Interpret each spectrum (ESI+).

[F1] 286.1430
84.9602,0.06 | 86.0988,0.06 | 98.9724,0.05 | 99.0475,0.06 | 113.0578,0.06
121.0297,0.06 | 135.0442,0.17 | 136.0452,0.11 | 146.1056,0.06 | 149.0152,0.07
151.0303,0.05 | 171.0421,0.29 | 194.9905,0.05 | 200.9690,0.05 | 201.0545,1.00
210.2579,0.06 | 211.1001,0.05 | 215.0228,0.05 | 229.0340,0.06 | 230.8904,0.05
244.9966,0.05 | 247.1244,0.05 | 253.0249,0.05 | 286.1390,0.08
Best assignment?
The ion is C17H20NO3+. Class: Benzodioxoles. Retention time: 333 s.
Peaks: 201.0545: C12H9O3+ loss of C5H11N | 135.0442: C8H7O2+

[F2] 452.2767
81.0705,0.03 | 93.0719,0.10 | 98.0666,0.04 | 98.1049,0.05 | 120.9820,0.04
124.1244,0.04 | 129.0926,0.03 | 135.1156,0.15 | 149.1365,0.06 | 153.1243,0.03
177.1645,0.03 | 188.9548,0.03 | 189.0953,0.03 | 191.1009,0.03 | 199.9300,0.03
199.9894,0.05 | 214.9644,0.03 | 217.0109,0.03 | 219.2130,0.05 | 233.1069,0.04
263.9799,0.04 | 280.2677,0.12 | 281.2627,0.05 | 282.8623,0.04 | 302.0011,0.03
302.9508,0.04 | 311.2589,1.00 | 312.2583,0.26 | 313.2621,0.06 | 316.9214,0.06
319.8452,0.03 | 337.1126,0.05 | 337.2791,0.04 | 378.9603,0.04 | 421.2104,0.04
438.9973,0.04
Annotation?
LPE 16:1, C21H42NO7P, [M+H]+; lysophosphatidylethanolamine by its class-specific fragments. Retention time: 358 s.
Peaks: 311.2589: C19H35O3+

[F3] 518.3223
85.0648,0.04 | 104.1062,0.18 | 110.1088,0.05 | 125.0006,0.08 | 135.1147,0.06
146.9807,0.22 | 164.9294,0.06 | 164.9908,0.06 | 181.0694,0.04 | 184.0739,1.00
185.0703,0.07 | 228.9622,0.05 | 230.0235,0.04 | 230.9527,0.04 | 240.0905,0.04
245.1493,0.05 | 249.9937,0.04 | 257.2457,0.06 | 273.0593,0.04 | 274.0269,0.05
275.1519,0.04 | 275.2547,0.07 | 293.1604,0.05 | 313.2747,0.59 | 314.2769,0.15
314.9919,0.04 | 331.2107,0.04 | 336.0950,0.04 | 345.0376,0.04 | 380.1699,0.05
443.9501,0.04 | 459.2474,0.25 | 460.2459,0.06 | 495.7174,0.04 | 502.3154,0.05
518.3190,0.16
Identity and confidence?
The ion is C24H50NNaO7P+. Class: Glycerophospholipids. Retention time: 385 s.
Peaks: 518.3190: C24H50NNaO7P+ (precursor) | 460.2459: C20H40NNaO7P+ loss of C4H10 | 459.2474: C21H41NaO7P+ loss of C3H9N | 313.2747: C19H37O3+ | 104.1062: C5H14NO+ | 85.0648: C5H9O+

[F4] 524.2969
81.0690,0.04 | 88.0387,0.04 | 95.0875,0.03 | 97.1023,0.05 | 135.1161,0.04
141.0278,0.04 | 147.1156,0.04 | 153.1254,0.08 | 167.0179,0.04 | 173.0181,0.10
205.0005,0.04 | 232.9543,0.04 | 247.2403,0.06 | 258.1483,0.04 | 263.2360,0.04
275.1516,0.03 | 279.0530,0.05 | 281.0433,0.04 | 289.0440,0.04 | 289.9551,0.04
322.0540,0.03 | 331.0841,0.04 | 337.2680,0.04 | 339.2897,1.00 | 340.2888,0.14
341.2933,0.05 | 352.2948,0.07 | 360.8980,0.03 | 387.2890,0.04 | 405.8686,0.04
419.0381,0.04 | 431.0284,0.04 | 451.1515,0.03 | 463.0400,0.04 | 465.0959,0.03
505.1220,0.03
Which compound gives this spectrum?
The ion is C24H47NO9P+. Retention time: 390 s.
Peaks: 339.2897: C21H39O3+

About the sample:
Source: Homo sapiens
Instrument: maXis
Study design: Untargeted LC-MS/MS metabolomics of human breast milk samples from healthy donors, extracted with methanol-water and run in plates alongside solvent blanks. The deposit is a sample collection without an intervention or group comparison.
This injection: method: positive ESI, C18 RP-UPLC, maXis Impact, 5 uL injection; extract: methanol-water (4:1); clinical group: healthy; material: breast milk
